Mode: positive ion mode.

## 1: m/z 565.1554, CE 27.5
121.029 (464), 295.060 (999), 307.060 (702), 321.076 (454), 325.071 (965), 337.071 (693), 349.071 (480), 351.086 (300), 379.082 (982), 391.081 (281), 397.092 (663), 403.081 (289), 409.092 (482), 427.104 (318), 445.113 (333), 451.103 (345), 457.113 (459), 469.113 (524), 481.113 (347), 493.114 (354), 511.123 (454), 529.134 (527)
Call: [M+H]+ of C26H28O14: Isoschaftoside, O=c1cc(-c2ccc(O)cc2)oc2c(C3OC(CO)C(O)C(O)C3O)c(O)c(C3OCC(O)C(O)C3O)c(O)c12, or an isomer much like it. Confidence 0.94.
Candidates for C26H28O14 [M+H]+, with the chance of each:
Isoschaftoside, O=c1cc(-c2ccc(O)cc2)oc2c(C3OC(CO)C(O)C(O)C3O)c(O)c(C3OCC(O)C(O)C3O)c(O)c12: 0.18
Schaftoside, O=c1cc(-c2ccc(O)cc2)oc2c(C3OCC(O)C(O)C3O)c(O)c(C3OC(CO)C(O)C(O)C3O)c(O)c12: 0.15
other: 0.67
Peaks:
121.029: C7H5O2+
295.060: C17H11O5+
307.060: C18H11O5+
321.076: C19H13O5+
325.071: C18H13O6+
337.071: C19H13O6+
351.086: C20H15O6+
397.092: C21H17O8+ (C5H12O6 lost)
403.081: C23H15O7+ (C3H14O7 lost)
427.104: C22H19O9+ (C4H10O5 lost)
445.113: C22H21O10+ (C4H8O4 lost)
451.103: C24H19O9+ (C2H10O5 lost)
457.113: C23H21O10+ (C3H8O4 lost)
469.113: C24H21O10+ (C2H8O4 lost)
481.113: C25H21O10+ (CH8O4 lost)
493.114: C26H21O10+ (H8O4 lost)
511.123: C26H23O11+ (3 H2O lost)
529.134: C26H25O12+ (2 H2O lost)

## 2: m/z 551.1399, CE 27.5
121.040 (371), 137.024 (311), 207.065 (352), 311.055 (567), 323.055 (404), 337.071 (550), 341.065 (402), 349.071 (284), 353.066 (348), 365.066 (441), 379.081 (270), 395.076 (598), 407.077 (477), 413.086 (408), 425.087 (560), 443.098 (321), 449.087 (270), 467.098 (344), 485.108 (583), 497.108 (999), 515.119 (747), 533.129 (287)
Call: Ion formula C25H27O14+; adduct and structure open. Confidence 1.00.
Peaks:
137.024: C7H5O3+
207.065: C11H11O4+
311.055: C17H11O6+
323.055: C18H11O6+
337.071: C19H13O6+
341.065: C18H13O7+
353.066: C19H13O7+ (C6H14O7 lost)
407.077: C22H15O8+ (C3H12O6 lost)
425.087: C22H17O9+ (C3H10O5 lost)
443.098: C22H19O10+ (C3H8O4 lost)
449.087: C24H17O9+ (CH10O5 lost)
467.098: C24H19O10+ (CH8O4 lost)
485.108: C24H21O11+ (CH6O3 lost)
497.108: C25H21O11+ (3 H2O lost)
515.119: C25H23O12+ (2 H2O lost)
533.129: C25H25O13+ (H2O lost)

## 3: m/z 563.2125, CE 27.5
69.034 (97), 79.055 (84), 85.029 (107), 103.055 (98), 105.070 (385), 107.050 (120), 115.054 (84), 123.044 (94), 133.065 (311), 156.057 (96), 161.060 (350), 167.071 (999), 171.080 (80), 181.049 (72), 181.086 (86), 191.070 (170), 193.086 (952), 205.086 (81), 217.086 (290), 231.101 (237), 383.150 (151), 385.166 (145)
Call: Ion formula C28H35O12+; adduct and structure open. Confidence 1.00.
Peaks:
69.034: C4H5O+
79.055: C6H7+
85.029: C4H5O2+
103.055: C8H7+
105.070: C8H9+
107.050: C7H7O+
115.054: C9H7+
123.044: C7H7O2+
133.065: C9H9O+
161.060: C10H9O2+
167.071: C9H11O3+
171.080: C12H11O+
181.049: C9H9O4+
181.086: C10H13O3+
191.070: C11H11O3+
193.086: C11H13O3+
205.086: C12H13O3+
217.086: C13H13O3+
231.101: C14H15O3+
383.150: C22H23O6+ (C6H12O6 lost)
385.166: C22H25O6+ (C6H10O6 lost)

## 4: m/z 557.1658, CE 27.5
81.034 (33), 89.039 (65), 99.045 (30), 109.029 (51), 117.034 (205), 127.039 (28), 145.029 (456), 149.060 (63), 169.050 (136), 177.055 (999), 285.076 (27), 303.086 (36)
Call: Ion formula C28H29O12+; adduct and structure open. Class: Cinnamic acids and derivatives. Confidence 0.91.
Peaks:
89.039: C7H5+
109.029: C6H5O2+
117.034: C8H5O+
145.029: C9H5O2+
149.060: C9H9O2+
169.050: C8H9O4+
177.055: C10H9O3+

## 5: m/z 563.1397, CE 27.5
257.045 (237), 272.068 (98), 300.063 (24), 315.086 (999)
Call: Ion formula C26H27O14+; adduct and structure open. Confidence 0.97.
Peaks:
257.045: C14H9O5+
315.086: C17H15O6+

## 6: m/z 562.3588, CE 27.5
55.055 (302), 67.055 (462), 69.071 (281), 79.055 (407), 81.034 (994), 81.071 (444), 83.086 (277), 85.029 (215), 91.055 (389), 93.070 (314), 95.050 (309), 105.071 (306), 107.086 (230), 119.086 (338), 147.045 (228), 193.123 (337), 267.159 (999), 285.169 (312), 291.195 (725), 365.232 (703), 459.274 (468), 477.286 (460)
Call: Ion C28H52NO10+, likely [M+NH4]+ of C28H48O10; structure open. Confidence 0.96.
Peaks:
55.055: C4H7+
67.055: C5H7+
69.071: C5H9+
79.055: C6H7+
81.034: C5H5O+
81.071: C6H9+
83.086: C6H11+
85.029: C4H5O2+
91.055: C7H7+
93.070: C7H9+
95.050: C6H7O+
105.071: C8H9+
107.086: C8H11+
119.086: C9H11+
147.045: C9H7O2+
193.123: C12H17O2+
267.159: C15H23O4+
285.169: C15H25O5+
291.195: C18H27O3+
477.286: C27H41O7+ (CH11NO3 lost)

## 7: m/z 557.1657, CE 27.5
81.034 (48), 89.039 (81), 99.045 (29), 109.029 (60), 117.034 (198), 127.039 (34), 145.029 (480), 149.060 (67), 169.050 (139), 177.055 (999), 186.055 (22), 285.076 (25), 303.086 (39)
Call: Ion formula C28H29O12+; adduct and structure open. Class: Cinnamic acids and derivatives. Confidence 0.91.
Peaks:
81.034: C5H5O+
89.039: C7H5+
109.029: C6H5O2+
117.034: C8H5O+
145.029: C9H5O2+
149.060: C9H9O2+
169.050: C8H9O4+
177.055: C10H9O3+

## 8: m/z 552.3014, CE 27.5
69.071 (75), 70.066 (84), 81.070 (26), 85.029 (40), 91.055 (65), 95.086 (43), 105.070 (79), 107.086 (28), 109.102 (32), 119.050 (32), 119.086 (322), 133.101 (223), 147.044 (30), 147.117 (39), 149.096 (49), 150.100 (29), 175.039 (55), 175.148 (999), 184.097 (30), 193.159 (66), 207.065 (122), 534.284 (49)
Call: Ion C25H46NO12+, likely [M+NH4]+ of C25H42O12; structure open. Class: Prenol lipids. Confidence 0.95.
Candidates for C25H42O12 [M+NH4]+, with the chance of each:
CC1=C(C=CC(C)OC2OC(CO)C(O)C(O)C2O)C(C)(C)CC(OC2OC(CO)C(O)C(O)C2O)C1: 0.23
3-hydroxy-beta-ionol 3-[glucosyl-(1->6)-glucoside], CC1=C(C=CC(C)O)C(C)(C)CC(OC2OC(COC3OC(CO)C(O)C(O)C3O)C(O)C(O)C2O)C1: 0.06
other: 0.71
Peaks:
69.071: C5H9+
85.029: C4H5O2+
91.055: C7H7+
95.086: C7H11+
105.070: C8H9+
119.086: C9H11+
133.101: C10H13+
149.096: C10H13O+
175.039: C10H7O3+
175.148: C13H19+
193.159: C13H21O+
207.065: C11H11O4+

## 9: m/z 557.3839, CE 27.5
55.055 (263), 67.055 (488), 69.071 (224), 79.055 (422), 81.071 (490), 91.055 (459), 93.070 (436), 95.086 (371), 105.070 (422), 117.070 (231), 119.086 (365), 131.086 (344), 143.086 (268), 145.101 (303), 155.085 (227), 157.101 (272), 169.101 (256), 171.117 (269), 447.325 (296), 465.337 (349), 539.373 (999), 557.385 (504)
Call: Ion formula C34H53O6+; adduct and structure open. Confidence 1.00.
Peaks:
55.055: C4H7+
67.055: C5H7+
69.071: C5H9+
79.055: C6H7+
81.071: C6H9+
91.055: C7H7+
93.070: C7H9+
95.086: C7H11+
105.070: C8H9+
117.070: C9H9+
119.086: C9H11+
131.086: C10H11+
143.086: C11H11+
145.101: C11H13+
155.085: C12H11+
157.101: C12H13+
169.101: C13H13+
171.117: C13H15+
447.325: C31H43O2+ (C3H10O4 lost)
465.337: C31H45O3+ (C3H8O3 lost)
539.373: C34H51O5+ (H2O lost)
557.385: C34H53O6+ (precursor)

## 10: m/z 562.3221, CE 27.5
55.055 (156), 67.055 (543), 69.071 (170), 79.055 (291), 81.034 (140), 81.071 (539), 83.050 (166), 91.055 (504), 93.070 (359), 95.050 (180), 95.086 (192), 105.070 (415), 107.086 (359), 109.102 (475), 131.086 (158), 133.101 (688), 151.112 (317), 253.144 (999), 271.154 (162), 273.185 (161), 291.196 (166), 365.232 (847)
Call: Ion C27H48NO11+, likely [M+NH4]+ of C27H44O11; structure open. Confidence 0.99.
Peaks:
55.055: C4H7+
67.055: C5H7+
69.071: C5H9+
79.055: C6H7+
81.034: C5H5O+
81.071: C6H9+
83.050: C5H7O+
91.055: C7H7+
93.070: C7H9+
95.050: C6H7O+
95.086: C7H11+
105.070: C8H9+
107.086: C8H11+
109.102: C8H13+
131.086: C10H11+
133.101: C10H13+
151.112: C10H15O+
253.144: C14H21O4+
271.154: C14H23O5+
273.185: C18H25O2+
291.196: C18H27O3+
365.232: C21H33O5+ (C6H15NO6 lost)

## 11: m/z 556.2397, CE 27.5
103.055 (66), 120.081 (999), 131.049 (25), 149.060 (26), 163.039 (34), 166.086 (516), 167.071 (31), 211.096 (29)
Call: The ion is best explained as C26H38NO12+.
Peaks:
103.055: C8H7+
166.086: C9H12NO2+

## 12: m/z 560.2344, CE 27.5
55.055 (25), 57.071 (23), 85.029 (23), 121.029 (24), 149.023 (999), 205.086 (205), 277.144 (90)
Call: Ion C25H38NO13+, likely [M+NH4]+ of C25H34O13; structure open. Confidence 0.98.
Peaks:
149.023: C8H5O3+
205.086: C12H13O3+
277.144: C16H21O4+

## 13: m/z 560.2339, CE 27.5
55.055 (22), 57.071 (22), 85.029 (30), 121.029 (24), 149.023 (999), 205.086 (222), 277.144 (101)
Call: Ion C25H38NO13+, likely [M+NH4]+ of C25H34O13; structure open. Confidence 0.98.
Peaks:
149.023: C8H5O3+
205.086: C12H13O3+
277.144: C16H21O4+

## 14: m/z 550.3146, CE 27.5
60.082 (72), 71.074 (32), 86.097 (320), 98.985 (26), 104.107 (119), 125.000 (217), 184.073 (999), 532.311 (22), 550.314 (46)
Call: Ion formula C26H49NO9P+; adduct and structure open. Confidence 0.93.
Peaks:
60.082: C3H10N+
86.097: C5H12N+
104.107: C5H14NO+
125.000: C2H6O4P+
184.073: C5H15NO4P+
550.314: C26H49NO9P+ (precursor)

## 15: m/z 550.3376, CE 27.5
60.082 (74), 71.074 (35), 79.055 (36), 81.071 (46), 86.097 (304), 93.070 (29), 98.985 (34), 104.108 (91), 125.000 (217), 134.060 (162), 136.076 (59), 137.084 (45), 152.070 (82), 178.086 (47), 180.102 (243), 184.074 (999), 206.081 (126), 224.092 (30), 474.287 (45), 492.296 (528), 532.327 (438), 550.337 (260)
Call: Formula only (level 4): ion C30H48NO8+; adduct uncertain.
Peaks:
60.082: C3H10N+
81.071: C6H9+
86.097: C5H12N+
104.108: C5H14NO+
134.060: C8H8NO+
136.076: C8H10NO+
152.070: C8H10NO2+
178.086: C10H12NO2+
180.102: C10H14NO2+
184.074: C9H12O4+•
206.081: C11H12NO3+
474.287: C27H40NO6+ (C3H8O2 lost)
492.296: C27H42NO7+ (C3H6O lost)
532.327: C30H46NO7+ (H2O lost)
550.337: C30H48NO8+ (precursor)

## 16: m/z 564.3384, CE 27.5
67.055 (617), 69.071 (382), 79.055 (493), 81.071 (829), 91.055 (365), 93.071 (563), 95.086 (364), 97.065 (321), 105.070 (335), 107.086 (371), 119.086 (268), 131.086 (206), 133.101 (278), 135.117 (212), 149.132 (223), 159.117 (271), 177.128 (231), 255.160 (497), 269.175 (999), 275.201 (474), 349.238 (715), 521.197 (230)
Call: Ion C27H50NO11+, likely [M+NH4]+ of C27H46O11; structure open. Confidence 0.95.
Peaks:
67.055: C5H7+
69.071: C5H9+
79.055: C6H7+
81.071: C6H9+
91.055: C7H7+
93.071: C7H9+
95.086: C7H11+
97.065: C6H9O+
105.070: C8H9+
107.086: C8H11+
119.086: C9H11+
131.086: C10H11+
133.101: C10H13+
135.117: C10H15+
149.132: C11H17+
159.117: C12H15+
177.128: C12H17O+
255.160: C14H23O4+
269.175: C15H25O4+
275.201: C18H27O2+

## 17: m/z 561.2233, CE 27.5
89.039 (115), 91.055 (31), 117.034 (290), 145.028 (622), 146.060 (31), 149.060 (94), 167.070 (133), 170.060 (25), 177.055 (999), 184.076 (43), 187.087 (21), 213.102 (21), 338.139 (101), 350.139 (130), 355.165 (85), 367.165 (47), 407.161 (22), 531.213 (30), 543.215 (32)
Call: Ion C31H33N2O8+, likely [M+H]+ of C31H32N2O8; structure open. Confidence 0.94.
Peaks:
89.039: C7H5+
117.034: C8H5O+
145.028: C9H5O2+
149.060: C9H9O2+
167.070: C9H11O3+
177.055: C10H9O3+
184.076: C12H10NO+
338.139: C20H20NO4+
350.139: C21H20NO4+
355.165: C20H23N2O4+

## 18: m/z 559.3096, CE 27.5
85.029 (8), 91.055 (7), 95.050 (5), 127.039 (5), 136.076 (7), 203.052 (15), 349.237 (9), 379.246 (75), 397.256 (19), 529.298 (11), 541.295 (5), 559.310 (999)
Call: Ion C26H48NaO11+, likely [M+Na]+ of C26H48O11; structure open. Confidence 0.97.
Peaks:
85.029: C4H5O2+
91.055: C7H7+
95.050: C6H7O+
127.039: C6H7O3+
203.052: C6H12NaO6+
379.246: C20H36NaO5+ (C6H12O6 lost)
397.256: C20H38NaO6+ (C6H10O5 lost)
559.310: C26H48NaO11+ (precursor)

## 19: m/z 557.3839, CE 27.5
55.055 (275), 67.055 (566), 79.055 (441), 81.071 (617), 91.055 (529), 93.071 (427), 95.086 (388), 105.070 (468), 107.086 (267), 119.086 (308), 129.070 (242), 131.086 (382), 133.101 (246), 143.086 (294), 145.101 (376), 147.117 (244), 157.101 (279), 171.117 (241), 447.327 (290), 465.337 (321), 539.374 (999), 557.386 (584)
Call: Ion formula C34H53O6+; adduct and structure open. Confidence 1.00.
Peaks:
55.055: C4H7+
67.055: C5H7+
79.055: C6H7+
81.071: C6H9+
91.055: C7H7+
93.071: C7H9+
95.086: C7H11+
105.070: C8H9+
107.086: C8H11+
119.086: C9H11+
129.070: C10H9+
131.086: C10H11+
133.101: C10H13+
143.086: C11H11+
145.101: C11H13+
147.117: C11H15+
157.101: C12H13+
171.117: C13H15+
447.327: C31H43O2+ (C3H10O4 lost)
465.337: C31H45O3+ (C3H8O3 lost)
539.374: C34H51O5+ (H2O lost)
557.386: C34H53O6+ (precursor)

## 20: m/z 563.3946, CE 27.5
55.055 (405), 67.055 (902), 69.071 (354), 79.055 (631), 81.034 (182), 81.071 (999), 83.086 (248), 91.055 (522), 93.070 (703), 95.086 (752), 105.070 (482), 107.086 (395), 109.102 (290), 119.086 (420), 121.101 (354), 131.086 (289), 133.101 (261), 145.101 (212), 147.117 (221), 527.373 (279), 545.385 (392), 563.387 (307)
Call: Ion formula C33H55O7+; adduct and structure open. Confidence 0.98.
Peaks:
55.055: C4H7+
67.055: C5H7+
69.071: C5H9+
79.055: C6H7+
81.034: C5H5O+
81.071: C6H9+
83.086: C6H11+
91.055: C7H7+
93.070: C7H9+
95.086: C7H11+
105.070: C8H9+
107.086: C8H11+
109.102: C8H13+
119.086: C9H11+
121.101: C9H13+
131.086: C10H11+
133.101: C10H13+
145.101: C11H13+
147.117: C11H15+
527.373: C33H51O5+ (2 H2O lost)
545.385: C33H53O6+ (H2O lost)

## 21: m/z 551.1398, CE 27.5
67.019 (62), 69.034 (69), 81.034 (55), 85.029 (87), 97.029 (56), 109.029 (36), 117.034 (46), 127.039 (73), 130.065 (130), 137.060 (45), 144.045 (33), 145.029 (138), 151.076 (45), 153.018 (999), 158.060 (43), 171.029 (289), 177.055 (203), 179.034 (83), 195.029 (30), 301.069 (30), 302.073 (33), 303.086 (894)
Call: Ion C25H27O14+, likely [M+H]+ of C25H26O14; structure open. Class: Flavonoids. Confidence 0.95.
Candidates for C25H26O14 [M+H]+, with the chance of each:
COc1ccc(C2CC(=O)c3c(O)cc(OC4OC(COC(=O)CC(=O)O)C(O)C(O)C4O)cc3O2)cc1O (in silico): 0.19
other: 0.81
Peaks:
67.019: C4H3O+
69.034: C4H5O+
81.034: C5H5O+
85.029: C4H5O2+
97.029: C5H5O2+
117.034: C8H5O+
127.039: C6H7O3+
137.060: C8H9O2+
145.029: C9H5O2+
151.076: C9H11O2+
153.018: C7H5O4+
171.029: C7H7O5+
177.055: C10H9O3+
179.034: C9H7O4+
303.086: C16H15O6+

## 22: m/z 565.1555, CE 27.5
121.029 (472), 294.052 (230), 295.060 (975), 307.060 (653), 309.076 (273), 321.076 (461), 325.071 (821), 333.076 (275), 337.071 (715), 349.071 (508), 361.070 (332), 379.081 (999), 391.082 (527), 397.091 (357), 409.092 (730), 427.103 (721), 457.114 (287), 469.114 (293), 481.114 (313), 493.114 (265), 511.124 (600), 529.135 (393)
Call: [M+H]+ of Isoschaftoside (C26H28O14); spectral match. O=c1cc(-c2ccc(O)cc2)oc2c(C3OC(CO)C(O)C(O)C3O)c(O)c(C3OCC(O)C(O)C3O)c(O)c12 Could also be Schaftoside (O=c1cc(-c2ccc(O)cc2)oc2c(C3OCC(O)C(O)C3O)c(O)c(C3OC(CO)C(O)C(O)C3O)c(O)c12). Compound class: Phenylpropanoids and polyketides > Flavonoids.
Peaks:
121.029: C7H5O2+
294.052: C17H10O5+•
295.060: C17H11O5+
307.060: C18H11O5+
309.076: C18H13O5+
321.076: C19H13O5+
325.071: C18H13O6+
337.071: C19H13O6+
397.091: C21H17O8+ (C5H12O6 lost)
427.103: C22H19O9+ (C4H10O5 lost)
457.114: C23H21O10+ (C3H8O4 lost)
469.114: C24H21O10+ (C2H8O4 lost)
481.114: C25H21O10+ (CH8O4 lost)
493.114: C26H21O10+ (H8O4 lost)
511.124: C26H23O11+ (3 H2O lost)
529.135: C26H25O12+ (2 H2O lost)

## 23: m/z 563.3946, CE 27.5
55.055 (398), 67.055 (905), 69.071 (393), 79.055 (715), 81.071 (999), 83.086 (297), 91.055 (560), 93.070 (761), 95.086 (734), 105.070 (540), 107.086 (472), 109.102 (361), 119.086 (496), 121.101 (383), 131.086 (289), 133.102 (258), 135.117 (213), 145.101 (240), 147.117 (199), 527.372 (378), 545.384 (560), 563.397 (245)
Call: Ion formula C33H55O7+; adduct and structure open. Confidence 0.98.
Peaks:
55.055: C4H7+
67.055: C5H7+
69.071: C5H9+
79.055: C6H7+
81.071: C6H9+
83.086: C6H11+
91.055: C7H7+
93.070: C7H9+
95.086: C7H11+
105.070: C8H9+
107.086: C8H11+
109.102: C8H13+
119.086: C9H11+
121.101: C9H13+
131.086: C10H11+
133.102: C10H13+
135.117: C10H15+
145.101: C11H13+
147.117: C11H15+
545.384: C33H53O6+ (H2O lost)
563.397: C33H55O7+ (precursor)

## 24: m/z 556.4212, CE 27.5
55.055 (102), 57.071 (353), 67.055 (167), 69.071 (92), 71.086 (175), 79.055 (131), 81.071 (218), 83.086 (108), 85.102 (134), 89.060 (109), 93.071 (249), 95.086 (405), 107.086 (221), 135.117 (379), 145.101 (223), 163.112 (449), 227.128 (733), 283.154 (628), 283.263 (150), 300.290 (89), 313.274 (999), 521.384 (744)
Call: Ion C31H58NO7+, likely [M+NH4]+ of C31H54O7; structure open. Class: Glycerolipids. Confidence 0.98.
Peaks:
55.055: C4H7+
57.071: C4H9+
67.055: C5H7+
69.071: C5H9+
71.086: C5H11+
79.055: C6H7+
81.071: C6H9+
83.086: C6H11+
85.102: C6H13+
93.071: C7H9+
95.086: C7H11+
107.086: C8H11+
135.117: C10H15+
145.101: C11H13+
163.112: C11H15O+
227.128: C12H19O4+
283.154: C15H23O5+
283.263: C18H35O2+
300.290: C18H38NO2+
313.274: C19H37O3+
521.384: C31H53O6+ (H2O + NH3 lost)

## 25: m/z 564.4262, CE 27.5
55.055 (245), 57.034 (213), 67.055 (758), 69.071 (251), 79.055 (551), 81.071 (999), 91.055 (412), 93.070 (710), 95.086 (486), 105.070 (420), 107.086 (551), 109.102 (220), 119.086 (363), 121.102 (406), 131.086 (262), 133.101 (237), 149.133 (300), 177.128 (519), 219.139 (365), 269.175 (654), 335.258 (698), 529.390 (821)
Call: Ion C33H58NO6+, likely [M+NH4]+ of C33H54O6; structure open. Confidence 0.98.
Peaks:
55.055: C4H7+
57.034: C3H5O+
67.055: C5H7+
69.071: C5H9+
79.055: C6H7+
81.071: C6H9+
91.055: C7H7+
93.070: C7H9+
95.086: C7H11+
105.070: C8H9+
107.086: C8H11+
109.102: C8H13+
119.086: C9H11+
121.102: C9H13+
131.086: C10H11+
133.101: C10H13+
149.133: C11H17+
177.128: C12H17O+
219.139: C14H19O2+
269.175: C15H25O4+
335.258: C21H35O3+
529.390: C33H53O5+ (H2O + NH3 lost)

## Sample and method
Study organism: Phyllostachys edulis
Instrument: Q Exactive
Title: Reference metabolome of Phyllostachys edulis, several tissues, redundant spectra removed
